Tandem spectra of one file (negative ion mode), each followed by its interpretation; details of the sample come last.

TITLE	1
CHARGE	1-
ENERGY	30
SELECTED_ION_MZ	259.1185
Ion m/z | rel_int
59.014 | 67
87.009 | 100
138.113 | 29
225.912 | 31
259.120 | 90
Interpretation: Composition C12H19O6-; not identified further. Observed at 17.8 min.
Assigned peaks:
- m/z 259.120 precursor
- m/z 87.009 C3H3O3- loss of C9H16O3
- m/z 59.014 C2H3O2-
Possible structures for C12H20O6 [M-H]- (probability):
- 8-[(2S,4S)-2,4-dihydroxy-3-oxooxolan-2-yl]octanoic acid, O=C(O)CCCCCCCC1(O)OCC(O)C1=O, p=18%
- none of these, p=82%

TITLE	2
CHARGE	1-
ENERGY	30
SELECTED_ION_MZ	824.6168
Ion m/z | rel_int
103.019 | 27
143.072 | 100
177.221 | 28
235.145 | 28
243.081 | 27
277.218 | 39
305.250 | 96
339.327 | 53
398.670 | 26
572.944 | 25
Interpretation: Composition C47H87NO8P-; not identified further. Observed at 17.8 min.
Assigned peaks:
- m/z 339.327 C22H43O2-
- m/z 243.081 C18H11O-
- m/z 143.072 C7H11O3-

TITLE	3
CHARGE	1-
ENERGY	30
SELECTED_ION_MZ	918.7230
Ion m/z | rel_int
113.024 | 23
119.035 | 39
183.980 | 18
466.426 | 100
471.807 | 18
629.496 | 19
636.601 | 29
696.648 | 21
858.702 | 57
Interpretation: Ion C51H100NO12-, likely [M+CH3COO]- of C49H97NO10; structure open. Observed at 17.8 min.
Assigned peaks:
- m/z 858.702 C49H96NO10- loss of C2H4O2
- m/z 466.426 C29H56NO3-
- m/z 119.035 C4H7O4-
- m/z 113.024 C5H5O3-

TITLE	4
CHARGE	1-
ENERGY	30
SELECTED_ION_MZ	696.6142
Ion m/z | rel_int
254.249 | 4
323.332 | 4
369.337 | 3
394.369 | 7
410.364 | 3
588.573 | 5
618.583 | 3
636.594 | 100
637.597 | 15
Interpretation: Composition C42H82NO6-; not identified further. Observed at 17.8 min.
Assigned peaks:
- m/z 636.594 C40H78NO4- loss of C2H4O2
- m/z 588.573 C39H74NO2- loss of C3H8O4
- m/z 394.369 C25H48NO2-

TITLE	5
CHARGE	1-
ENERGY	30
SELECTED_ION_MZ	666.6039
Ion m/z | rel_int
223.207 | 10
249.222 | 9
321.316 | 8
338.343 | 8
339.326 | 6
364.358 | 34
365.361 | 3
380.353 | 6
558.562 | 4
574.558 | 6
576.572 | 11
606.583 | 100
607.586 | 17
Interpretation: Composition C41H80NO5-; not identified further. Observed at 17.8 min.
Assigned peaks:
- m/z 606.583 C39H76NO3- loss of C2H4O2
- m/z 576.572 C38H74NO2- loss of C3H6O3
- m/z 574.558 C38H72NO2- loss of C3H8O3
- m/z 558.562 C38H72NO- loss of C3H8O4
- m/z 380.353 C24H46NO2-
- m/z 364.358 C24H46NO-
- m/z 338.343 C22H44NO-
- m/z 321.316 C22H41O-
- m/z 249.222 C17H29O-
- m/z 223.207 C15H27O-

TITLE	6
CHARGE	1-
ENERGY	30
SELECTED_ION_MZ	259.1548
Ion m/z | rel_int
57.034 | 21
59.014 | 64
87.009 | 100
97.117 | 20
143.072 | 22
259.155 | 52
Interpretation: Composition C13H23O5-; not identified further. Observed at 17.9 min.
Assigned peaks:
- m/z 259.155 precursor
- m/z 143.072 C7H11O3- loss of C6H12O2
- m/z 87.009 C3H3O3- loss of C10H20O2
- m/z 59.014 C2H3O2-
- m/z 57.034 C3H5O-

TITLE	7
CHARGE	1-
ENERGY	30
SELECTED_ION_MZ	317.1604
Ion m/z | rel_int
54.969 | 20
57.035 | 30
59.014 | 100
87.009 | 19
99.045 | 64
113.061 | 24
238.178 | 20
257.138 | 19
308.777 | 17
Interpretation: Composition C15H25O7-; not identified further. Observed at 17.9 min.
Assigned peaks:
- m/z 113.061 C6H9O2-
- m/z 99.045 C5H7O2-
- m/z 87.009 C3H3O3-
- m/z 59.014 C2H3O2-
- m/z 57.035 C3H5O-

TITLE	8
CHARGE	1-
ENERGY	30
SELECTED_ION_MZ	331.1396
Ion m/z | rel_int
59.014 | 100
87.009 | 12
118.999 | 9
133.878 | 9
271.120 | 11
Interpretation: Composition C15H23O8-; not identified further. Observed at 17.9 min.
Assigned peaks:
- m/z 118.999 C3H3O5-
- m/z 87.009 C3H3O3-
- m/z 59.014 C2H3O2-

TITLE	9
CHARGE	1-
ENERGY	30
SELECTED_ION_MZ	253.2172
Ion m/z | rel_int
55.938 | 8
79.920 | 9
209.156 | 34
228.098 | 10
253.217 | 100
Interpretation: Composition C16H29O2-; not identified further. May be an in-source fragment. Observed at 17.9 min.
Assigned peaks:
- m/z 253.217 precursor
- m/z 209.156 C13H21O2- loss of C3H8

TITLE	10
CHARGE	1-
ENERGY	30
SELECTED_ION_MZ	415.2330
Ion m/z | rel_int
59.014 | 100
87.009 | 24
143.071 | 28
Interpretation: Composition C21H35O8-; not identified further. Observed at 17.9 min.
Assigned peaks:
- m/z 143.071 C7H11O3-
- m/z 87.009 C3H3O3-
- m/z 59.014 C2H3O2-

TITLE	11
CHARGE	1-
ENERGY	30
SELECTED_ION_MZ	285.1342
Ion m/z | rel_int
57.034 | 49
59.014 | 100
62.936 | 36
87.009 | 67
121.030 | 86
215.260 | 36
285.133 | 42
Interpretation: Composition C14H21O6-; not identified further. Observed at 17.9 min.
Assigned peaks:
- m/z 285.133 precursor
- m/z 121.030 C7H5O2- loss of C7H16O4
- m/z 87.009 C3H3O3- loss of C11H18O3
- m/z 59.014 C2H3O2-
- m/z 57.034 C3H5O-

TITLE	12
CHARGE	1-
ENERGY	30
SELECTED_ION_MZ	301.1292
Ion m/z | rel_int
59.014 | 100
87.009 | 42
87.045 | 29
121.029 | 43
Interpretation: Composition C14H21O7-; not identified further. Observed at 17.9 min.
Assigned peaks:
- m/z 121.029 C7H5O2- loss of C7H16O5
- m/z 87.045 C4H7O2-
- m/z 87.009 C3H3O3-
- m/z 59.014 C2H3O2-

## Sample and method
Instrument: Thermo Orbitrap ID-X Tribrid
Run type: pooled QC
Method: negative mode lipidomics, C18
Run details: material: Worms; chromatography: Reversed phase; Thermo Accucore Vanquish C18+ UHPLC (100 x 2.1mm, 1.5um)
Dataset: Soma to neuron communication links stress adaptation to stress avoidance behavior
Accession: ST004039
